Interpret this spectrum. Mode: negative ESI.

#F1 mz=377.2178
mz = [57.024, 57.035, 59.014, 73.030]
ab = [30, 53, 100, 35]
annotation = ["", "C3H5O-", "C2H3O2-", "C3H5O2-"]
Assignment: The ion is C18H33O8-. (p = 0.98). Retention 10.7 min. CE 30.

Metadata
Organism or sample type: Caenorhabditis elegans
MS platform: Thermo Orbitrap ID-X Tribrid
Study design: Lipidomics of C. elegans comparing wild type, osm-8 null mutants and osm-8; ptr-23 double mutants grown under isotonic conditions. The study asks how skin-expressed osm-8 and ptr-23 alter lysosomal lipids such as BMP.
Run details: medium: NGM plates with OP50, 51 mM NaCl; method: negative mode lipidomics, C18; genotype: wild type; material: whole worms (day 1 adults); time: day 1 adult
Project: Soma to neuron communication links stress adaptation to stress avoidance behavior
